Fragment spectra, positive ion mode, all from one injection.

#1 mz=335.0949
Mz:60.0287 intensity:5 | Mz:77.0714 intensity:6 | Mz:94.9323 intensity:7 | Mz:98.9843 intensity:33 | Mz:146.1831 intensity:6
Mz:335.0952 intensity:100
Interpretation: Ion C11H20NaO10+, likely [M+Na]+ of C11H20O10; structure open. Another ion of the same compound would help confirm this. Retention 1.4 min.

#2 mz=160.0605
Mz:56.9427 intensity:17 | Mz:68.0497 intensity:7 id:C4H6N+ | Mz:70.0654 intensity:100 id:C4H8N+ | Mz:72.0444 intensity:6 id:C3H6NO+ | Mz:72.0810 intensity:7 id:C4H10N+
Mz:72.9373 intensity:10 | Mz:88.0394 intensity:4 id:C3H6NO2+ | Mz:90.9481 intensity:8 | Mz:96.0809 intensity:16 | Mz:100.0395 intensity:16 id:C4H6NO2+
Mz:113.9639 intensity:41 | Mz:114.0553 intensity:56 id:C5H8NO2+ | Mz:114.0915 intensity:74 | Mz:131.9743 intensity:15 | Mz:142.0503 intensity:10 id:C6H8NO3+
Mz:142.0863 intensity:16 | Mz:160.0607 intensity:9 id:C6H10NO4+ precursor
Interpretation: The ion is C6H10NO4+. Retention 1.5 min.
Possible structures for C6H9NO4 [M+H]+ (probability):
  2-(ethylideneamino)butanedioic acid, CC=NC(CC(=O)O)C(=O)O: 0.07
  pyrrolidine-1,2-dicarboxylic acid, O=C(O)C1CCCN1C(=O)O: 0.05
  2-iminohexanedioic acid, N=C(CCCC(=O)O)C(=O)O: 0.04
  none of these: 0.84

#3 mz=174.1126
Mz:58.0656 intensity:38 id:C3H8N+ | Mz:79.8961 intensity:6 | Mz:82.0654 intensity:27 id:C5H8N+ | Mz:88.0757 intensity:8 id:C4H10NO+ | Mz:92.9107 intensity:7
Mz:100.0759 intensity:13 id:C5H10NO+ | Mz:113.9637 intensity:9 | Mz:114.0552 intensity:12 id:C5H8NO2+ | Mz:122.9395 intensity:7 | Mz:128.0708 intensity:100 id:C6H10NO2+
Mz:128.1071 intensity:8 id:C7H14NO+ | Mz:132.8467 intensity:6 | Mz:174.1131 intensity:93 id:C8H16NO3+ precursor
Interpretation: The ion is C8H16NO3+. Retention 1.5 min.

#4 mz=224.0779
Mz:153.0408 intensity:11 id:C5H5N4O2+ | Mz:159.9825 intensity:6 | Mz:178.0724 intensity:100 id:C7H8N5O+ | Mz:224.0782 intensity:57 id:C8H10N5O3+ precursor
Interpretation: Ion C8H10N5O3+, likely [M+H]+ of C8H9N5O3; structure open. Retention 4.6 min.
Possible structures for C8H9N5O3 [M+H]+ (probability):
  2-[(6-oxo-1,7-dihydropurin-2-yl)amino]propanoic acid, CC(Nc1nc2nc[nH]c2c(=O)[nH]1)C(=O)O: 0.19
  3-(6-aminopurin-9-yl)-2-hydroxypropanoic acid, Nc1ncnc2c1ncn2CC(O)C(=O)O: 0.05
  none of these: 0.76

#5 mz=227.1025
Mz:70.0654 intensity:94 id:C4H8N+ pyrrolinium (proline/pyrrolidine immonium) | Mz:84.0446 intensity:100 id:C4H6NO+ (piece *C1CCC(=O)N1) | Mz:90.9767 intensity:19 | Mz:116.0708 intensity:88 id:C5H10NO2+ | Mz:125.0707 intensity:4 id:C6H9N2O+
Mz:181.0970 intensity:36 id:C9H13N2O2+ | Mz:209.0924 intensity:70 id:C10H13N2O3+ | Mz:227.1031 intensity:79 id:C10H15N2O4+ precursor
Interpretation: Putatively PyroGlu-Pro (C10H14N2O4, [M+H]+): O=C1CCC(C(=O)N2CCCC2C(=O)O)N1 Stereochemistry is not determined. (Carboxylic acids and derivatives). Retention 5.1 min.

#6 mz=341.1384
Mz:50.0433 intensity:4 | Mz:122.0359 intensity:7 | Mz:137.0598 intensity:81 id:C8H9O2+ | Mz:175.0749 intensity:6 id:C11H11O2+ | Mz:187.0755 intensity:36 id:C12H11O2+
Mz:189.0906 intensity:8 id:C12H13O2+ | Mz:196.0535 intensity:8 | Mz:203.0855 intensity:11 id:C16H11+ | Mz:211.0757 intensity:11 id:C14H11O2+ | Mz:217.0861 intensity:6 id:C13H13O3+
Mz:220.0878 intensity:6 | Mz:227.0705 intensity:49 id:C14H11O3+ | Mz:231.0807 intensity:7 id:C17H11O+ | Mz:248.0844 intensity:21 id:C17H12O2+• | Mz:255.0661 intensity:20 id:C15H11O4+
Mz:263.1071 intensity:7 id:C18H15O2+ | Mz:270.0896 intensity:42 id:C16H14O4+• | Mz:271.0969 intensity:50 id:C16H15O4+ | Mz:291.1014 intensity:57 id:C19H15O3+ | Mz:311.1275 intensity:26 id:C19H19O4+
Mz:323.1285 intensity:100 id:C20H19O4+ | Mz:341.1385 intensity:100 id:C20H21O5+ precursor
Interpretation: The ion is C20H21O5+. Retention 16.0 min.

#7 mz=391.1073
Mz:129.0692 intensity:8 | Mz:141.0698 intensity:14 | Mz:142.0782 intensity:9 | Mz:143.0858 intensity:36 | Mz:149.0237 intensity:14 id:C8H5O3+
Mz:155.0853 intensity:8 | Mz:157.1010 intensity:7 | Mz:165.0696 intensity:7 | Mz:166.0772 intensity:7 id:C8H9FN3+ | Mz:167.0852 intensity:12
Mz:205.0399 intensity:8 | Mz:209.0961 intensity:29 | Mz:293.0471 intensity:9 | Mz:295.1093 intensity:23 | Mz:311.0606 intensity:11 id:C13H5F2N8+
Mz:313.0752 intensity:9 id:C13H7F2N8+ | Mz:329.0720 intensity:9 id:C13H7F2N8O+ | Mz:331.0833 intensity:7 | Mz:339.1028 intensity:7 | Mz:343.0876 intensity:100 id:C14H9F2N8O+
Mz:373.0949 intensity:7 | Mz:391.1075 intensity:25 id:C15H13F2N8O3+ precursor
Interpretation: Level 4: C15H13F2N8O3+. Retention 16.9 min.

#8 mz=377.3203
Mz:55.0546 intensity:2 id:C4H7+ | Mz:57.0703 intensity:1 id:C4H9+ | Mz:59.0832 intensity:1 | Mz:69.0701 intensity:11 id:C5H9+ | Mz:79.0542 intensity:2 id:C6H7+
Mz:81.0700 intensity:4 id:C6H9+ | Mz:82.9681 intensity:1 | Mz:93.0701 intensity:3 id:C7H9+ | Mz:95.0855 intensity:2 id:C7H11+ | Mz:107.0857 intensity:2 id:C8H11+
Mz:121.1009 intensity:1 id:C9H13+ | Mz:142.0780 intensity:4 id:C11H10+• | Mz:157.1014 intensity:16 id:C12H13+ | Mz:159.1173 intensity:6 id:C12H15+ | Mz:233.9866 intensity:1
Mz:253.1935 intensity:2 | Mz:377.3206 intensity:100 id:C28H41+ precursor
Interpretation: The ion is C28H41+. Retention 20.5 min.

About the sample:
Sample origin: Camellia sinensis
Acquired on: Thermo Q-Exactive Focus
This injection: factory: China Tea (Yunnan) Tea Industry Co. Ltd Menghai Factory; treatment: Pu-erh tea; material: dark tea leaves; time: 1 years storage
Project: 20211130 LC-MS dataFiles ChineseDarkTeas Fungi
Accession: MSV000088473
